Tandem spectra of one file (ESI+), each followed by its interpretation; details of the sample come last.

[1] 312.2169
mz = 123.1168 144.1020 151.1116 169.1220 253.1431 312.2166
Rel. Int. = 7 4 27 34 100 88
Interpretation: Ion formula C17H30NO4+; adduct and structure open. Eluted at 5.0 min.

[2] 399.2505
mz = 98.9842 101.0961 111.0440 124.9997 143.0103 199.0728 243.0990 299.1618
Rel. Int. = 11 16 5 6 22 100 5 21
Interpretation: Assigned ions: 299.1618 C12H28O6P+, 199.0728 C6H16O5P+, 143.0103 C2H8O5P+, 101.0961 C6H13O+. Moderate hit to Tri(butoxyethyl)phosphate, C(CC)COCCOP(=O)(OCCOCCCC)OCCOCCCC; C18H39O7P as [M+H]+. The formula is firmer than the structure. Eluted at 8.5 min.

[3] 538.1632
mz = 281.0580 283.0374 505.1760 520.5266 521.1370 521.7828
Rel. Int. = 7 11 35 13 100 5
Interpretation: Precursor ion composition C17H29N7O11P+; no structure assigned. Eluted at 6.8 min.

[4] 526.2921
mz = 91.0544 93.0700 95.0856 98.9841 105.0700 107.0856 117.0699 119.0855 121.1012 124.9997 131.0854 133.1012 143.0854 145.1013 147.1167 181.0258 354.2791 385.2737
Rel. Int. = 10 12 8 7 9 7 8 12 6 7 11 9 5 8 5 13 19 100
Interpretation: Fragments: 385.2737 C25H37O3+, 354.2791 C24H36NO+, 181.0258 C5H10O5P+, 93.0700 C7H9+. [M+H]+ of LPE 22:6, C27H44NO7P (rule-based lipid annotation). Double-bond position and branching are not determined. Eluted at 15.0 min.

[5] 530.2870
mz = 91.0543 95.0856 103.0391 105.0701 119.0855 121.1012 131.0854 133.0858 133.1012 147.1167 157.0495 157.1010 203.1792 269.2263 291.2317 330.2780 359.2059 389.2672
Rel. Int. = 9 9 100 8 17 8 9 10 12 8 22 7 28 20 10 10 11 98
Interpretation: Peaks explained: 389.2672 C24H37O4+, 269.2263 C20H29+, 203.1792 C15H23+, 157.0495 C7H9O4+, 119.0855 C9H11+, 103.0391 C4H7O3+. Ion C26H45NO8P+, likely [M+H]+ of C26H44NO8P; structure open. Eluted at 15.8 min.
Structure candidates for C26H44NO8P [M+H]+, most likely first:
7% CCCCCC=CCC=CCC=CCC=CCCCC(=O)OCC(COP(=O)(O)OCCN)OC=O (in silico)
6% CCCCCC=CCC=CCC=CCC=CCCCC(=O)OC(COC=O)COP(=O)(O)OCCN (in silico)
87% other

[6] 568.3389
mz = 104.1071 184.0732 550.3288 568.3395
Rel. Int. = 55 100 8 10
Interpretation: Peaks explained: 550.3288 C30H49NO6P+, 184.0732 C5H15NO4P+, 104.1071 C5H14NO+. Level 3: LPC 22:6 | C30H50NO7P | [M+H]+. Eluted at 14.6 min.

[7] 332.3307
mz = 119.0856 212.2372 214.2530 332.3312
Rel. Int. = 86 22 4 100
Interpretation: Assigned ions: 214.2530 C14H32N+, 212.2372 C14H30N+, 119.0856 C9H11+. Ion formula C23H42N+; adduct and structure open. Eluted at 15.8 min.

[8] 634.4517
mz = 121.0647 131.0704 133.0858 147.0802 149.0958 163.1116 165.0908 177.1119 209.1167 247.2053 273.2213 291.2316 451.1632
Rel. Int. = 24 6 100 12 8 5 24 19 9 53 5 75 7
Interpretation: Assigned ions: 291.2316 C19H31O2+, 247.2053 C17H27O+, 133.0858 C6H13O3+, 121.0647 C8H9O+. Nonoxynol-9, CCCCCCCCCc1ccc(OCCOCCOCCOCCOCCOCCOCCOCCOCCO)cc1 or a close isomer (C33H60O10, [M+NH4]+). Eluted at 14.7 min.
Structure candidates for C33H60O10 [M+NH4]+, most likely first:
27% Nonoxynol-9, CCCCCCCCCc1ccc(OCCOCCOCCOCCOCCOCCOCCOCCOCCO)cc1
7% CCC(C)CCC(CC)c1ccc(OCCOCCOCCOCCOCCOCCOCCOCCOCCO)cc1
6% CCC(C)CC(C)(CC)c1ccc(OCCOCCOCCOCCOCCOCCOCCOCCOCCO)cc1
5% CCCCCCC(C)(C)c1ccc(OCCOCCOCCOCCOCCOCCOCCOCCOCCO)cc1
55% other

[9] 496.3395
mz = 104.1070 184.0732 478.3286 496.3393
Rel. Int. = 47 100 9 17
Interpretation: Assigned ions: 478.3286 C24H49NO6P+, 184.0732 C5H15NO4P+, 104.1070 C5H14NO+. Lipid: LPC 16:0 (C24H50NO7P, [M+H]+). Eluted at 17.4 min.

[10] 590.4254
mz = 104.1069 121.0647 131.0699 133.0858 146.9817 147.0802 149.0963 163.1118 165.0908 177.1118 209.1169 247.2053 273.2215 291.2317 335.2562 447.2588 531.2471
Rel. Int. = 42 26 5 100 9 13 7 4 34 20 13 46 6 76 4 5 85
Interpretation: Fragment formulas: 291.2317 C19H31O2+, 247.2053 C17H27O+, 209.1169 C12H17O3+, 165.0908 C10H13O2+, 147.0802 C10H11O+, 121.0647 C8H9O+. Ion formula C31H60NO9+; adduct and structure open. Eluted at 14.9 min.

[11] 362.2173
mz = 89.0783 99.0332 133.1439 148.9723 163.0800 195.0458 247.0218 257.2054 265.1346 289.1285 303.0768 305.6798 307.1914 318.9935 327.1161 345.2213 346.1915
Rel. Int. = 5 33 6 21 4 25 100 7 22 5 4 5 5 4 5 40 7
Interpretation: Not annotated. Eluted at 16.2 min.

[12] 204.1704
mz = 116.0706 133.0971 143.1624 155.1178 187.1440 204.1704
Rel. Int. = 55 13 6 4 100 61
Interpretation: Main product ions: 187.1440 C9H19N2O2+, 116.0706 C5H10NO2+. Ion formula C9H22N3O2+; adduct and structure open. Eluted at 5.6 min.
Structure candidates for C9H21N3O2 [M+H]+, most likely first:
10% methyl N-[3-(4-aminobutylamino)propyl]carbamate, COC(=O)NCCCNCCCCN
3% NCCCNCCCCNC(=O)CO (in silico)
3% methyl N-[4-(3-aminopropylamino)butyl]carbamate, COC(=O)NCCCCNCCCN (in silico)
84% other

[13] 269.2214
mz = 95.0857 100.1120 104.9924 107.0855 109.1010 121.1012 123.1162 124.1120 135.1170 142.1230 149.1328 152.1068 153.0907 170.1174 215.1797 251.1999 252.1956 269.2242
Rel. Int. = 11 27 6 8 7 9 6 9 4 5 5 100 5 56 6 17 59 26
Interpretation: Fragment formulas: 252.1956 C15H26NO2+, 152.1068 C9H14NO+. Formula only (level 4): ion C15H29N2O2+; adduct uncertain. Eluted at 5.0 min.

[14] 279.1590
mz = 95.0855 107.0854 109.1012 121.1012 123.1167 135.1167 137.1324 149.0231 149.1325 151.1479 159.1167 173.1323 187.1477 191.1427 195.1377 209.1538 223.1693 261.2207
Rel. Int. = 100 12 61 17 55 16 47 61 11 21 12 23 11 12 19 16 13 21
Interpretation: Fragment formulas: 149.0231 C8H5O3+, 95.0855 C7H11+. Ion formula C16H23O4+; adduct and structure open. Likely class: Benzene and substituted derivatives. Eluted at 8.9 min.

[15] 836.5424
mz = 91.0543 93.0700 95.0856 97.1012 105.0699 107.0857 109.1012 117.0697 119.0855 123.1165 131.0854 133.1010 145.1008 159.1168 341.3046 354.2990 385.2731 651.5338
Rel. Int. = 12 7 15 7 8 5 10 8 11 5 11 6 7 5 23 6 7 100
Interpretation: Assigned ions: 341.3046 C21H41O3+, 95.0856 C7H11+. [M+H]+ of PS 40:6, C46H78NO10P (rule-based lipid annotation). Eluted at 3.1 min.

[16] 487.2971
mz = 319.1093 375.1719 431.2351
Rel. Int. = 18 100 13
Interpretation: Fragments: 375.1719 C21H28O4P+, 319.1093 C17H20O4P+. Ion C29H44O4P+, likely [M+H]+ of C29H43O4P; structure open. Eluted at 10.3 min.
Structure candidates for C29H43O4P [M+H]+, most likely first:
52% CC(C)(C)c1cc2c(c(C(C)(C)C)c1)OP(=O)(O)Oc1c(cc(C(C)(C)C)cc1C(C)(C)C)C2
4% CC(C)(C)c1ccc2c(C(C)(C)C)c1Cc1c(C(C)(C)C)ccc(c1C(C)(C)C)OP(=O)(O)O2
4% COP1(=O)Oc2c(cc(C(C)(C)C)cc2C(C)(C)C)-c2cc(C(C)(C)C)cc(C(C)(C)C)c2O1
4% CC(C)(C)c1cc2c(c(C(C)(C)C)c1)Cc1c(cc(C(C)(C)C)cc1C(C)(C)C)OP(=O)(O)O2
36% other

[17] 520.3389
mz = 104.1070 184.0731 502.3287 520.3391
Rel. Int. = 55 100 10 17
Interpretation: Peaks explained: 502.3287 C26H49NO6P+, 184.0731 C5H15NO4P+, 104.1070 C5H14NO+. LPC 18:2, C26H50NO7P, [M+H]+; lysophosphatidylcholine by its class-specific fragments. Eluted at 15.2 min.

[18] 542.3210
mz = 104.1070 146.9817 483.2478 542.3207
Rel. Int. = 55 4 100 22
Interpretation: Fragment formulas: 483.2478 C23H41NaO7P+, 146.9817 C2H5NaO4P+, 104.1070 C5H14NO+. Ion C26H50NNaO7P+, likely [M+Na]+ of C26H50NO7P; structure open. Likely class: Glycerophospholipids. Eluted at 15.3 min.

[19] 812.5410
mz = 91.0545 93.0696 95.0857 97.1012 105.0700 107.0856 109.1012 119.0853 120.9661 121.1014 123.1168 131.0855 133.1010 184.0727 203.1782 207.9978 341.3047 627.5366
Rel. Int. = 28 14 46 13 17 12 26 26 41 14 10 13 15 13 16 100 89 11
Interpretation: Fragment formulas: 341.3047 C21H41O3+, 119.0853 C9H11+, 109.1012 C8H13+, 105.0700 C8H9+, 95.0857 C7H11+, 91.0545 C7H7+. Tentative: PS 38:4 (C44H78NO10P, [M+H]+). Eluted at 14.1 min.

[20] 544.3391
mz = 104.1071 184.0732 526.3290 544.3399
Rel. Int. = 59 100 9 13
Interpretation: Fragments: 526.3290 C28H49NO6P+, 184.0732 C5H15NO4P+, 104.1071 C5H14NO+. Lipid: LPC 20:4 (C28H50NO7P, [M+H]+). Eluted at 15.1 min.

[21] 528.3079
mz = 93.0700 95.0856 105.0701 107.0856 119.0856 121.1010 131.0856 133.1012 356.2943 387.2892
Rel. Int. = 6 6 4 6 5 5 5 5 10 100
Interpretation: Peaks explained: 387.2892 C25H39O3+, 356.2943 C24H38NO+, 107.0856 C8H11+. Fragments are those of a lysophosphatidylethanolamine. Mass fits LPE 22:5, C27H46NO7P, as [M+H]+. Eluted at 16.1 min.

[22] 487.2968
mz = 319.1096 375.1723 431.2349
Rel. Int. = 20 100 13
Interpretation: Fragments: 375.1723 C21H28O4P+, 319.1096 C17H20O4P+. Ion C29H44O4P+, likely [M+H]+ of C29H43O4P; structure open. Likely class: Organic phosphoric acids and derivatives. Eluted at 2.9 min.
Structure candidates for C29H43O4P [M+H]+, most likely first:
33% CC(C)(C)c1cc2c(c(C(C)(C)C)c1)OP(=O)(O)Oc1c(cc(C(C)(C)C)cc1C(C)(C)C)C2
4% CC(C)(C)c1ccc2c(C(C)(C)C)c1Cc1c(C(C)(C)C)ccc(c1C(C)(C)C)OP(=O)(O)O2
4% COP1(=O)Oc2c(cc(C(C)(C)C)cc2C(C)(C)C)-c2cc(C(C)(C)C)cc(C(C)(C)C)c2O1
4% CC(C)(C)c1cc2c(c(C(C)(C)C)c1)Cc1c(cc(C(C)(C)C)cc1C(C)(C)C)OP(=O)(O)O2
55% other

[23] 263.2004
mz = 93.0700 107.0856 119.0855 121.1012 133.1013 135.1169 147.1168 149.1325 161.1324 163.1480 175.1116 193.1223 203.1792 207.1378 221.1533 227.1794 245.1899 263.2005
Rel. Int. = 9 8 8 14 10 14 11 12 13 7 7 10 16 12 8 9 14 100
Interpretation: Fragments: 245.1899 C17H25O+, 203.1792 C15H23+. Ion formula C17H27O2+; adduct and structure open. Eluted at 5.7 min.

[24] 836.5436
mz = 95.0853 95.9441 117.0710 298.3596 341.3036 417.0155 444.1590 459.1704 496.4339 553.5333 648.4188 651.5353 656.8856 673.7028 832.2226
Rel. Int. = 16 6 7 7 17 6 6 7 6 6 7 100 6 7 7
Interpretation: Assigned ions: 651.5353 C43H71O4+, 459.1704 C28H28O4P+, 95.0853 C7H11+. Level 3: PS 40:6 | C46H78NO10P | [M+H]+. Only the total of carbons and double bonds is known. Eluted at 4.7 min.

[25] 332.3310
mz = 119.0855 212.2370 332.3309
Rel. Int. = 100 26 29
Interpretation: Assigned ions: 212.2370 C14H30N+, 119.0855 C9H11+. Ion formula C23H42N+; adduct and structure open. Eluted at 14.8 min.

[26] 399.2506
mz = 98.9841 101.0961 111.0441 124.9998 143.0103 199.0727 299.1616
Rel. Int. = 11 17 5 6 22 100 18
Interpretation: Fragment formulas: 299.1616 C12H28O6P+, 199.0727 C6H16O5P+, 143.0103 C2H8O5P+, 124.9998 C2H6O4P+, 101.0961 C6H13O+, 98.9841 H4O4P+. Tentative: Tri(butoxyethyl)phosphate (C18H39O7P, [M+H]+), CCCCOCCOP(=O)(OCCOCCCC)OCCOCCCC, or a close isomer. Eluted at 9.7 min.

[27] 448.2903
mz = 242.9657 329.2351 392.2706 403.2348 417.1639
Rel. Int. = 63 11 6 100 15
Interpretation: Unknown. Eluted at 14.3 min.

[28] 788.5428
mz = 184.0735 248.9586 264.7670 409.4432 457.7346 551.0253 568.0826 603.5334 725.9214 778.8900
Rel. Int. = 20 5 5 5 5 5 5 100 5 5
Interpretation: phosphatidylserine; PS 36:2; C42H78NO10P; [M+H]+. Eluted at 5.6 min.

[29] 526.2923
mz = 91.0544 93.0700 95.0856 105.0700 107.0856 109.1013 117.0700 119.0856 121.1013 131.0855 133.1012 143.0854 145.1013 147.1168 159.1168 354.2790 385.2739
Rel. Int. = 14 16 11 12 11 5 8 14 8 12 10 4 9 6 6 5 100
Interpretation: Fragment formulas: 385.2739 C25H37O3+, 131.0855 C10H11+, 119.0856 C9H11+, 105.0700 C8H9+, 93.0700 C7H9+, 91.0544 C7H7+. lysophosphatidylethanolamine; LPE 22:6; C27H44NO7P; [M+H]+. Eluted at 14.0 min.

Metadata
Source: Mus musculus
Mass spectrometer: LTQ Orbitrap Velos Pro
Sample: material: lung; method: lipidomics LC-MS/MS positive mode, LTQ Orbitrap Velos Pro; time: 1 days; treatment: mock inoculation (PBS)
Project: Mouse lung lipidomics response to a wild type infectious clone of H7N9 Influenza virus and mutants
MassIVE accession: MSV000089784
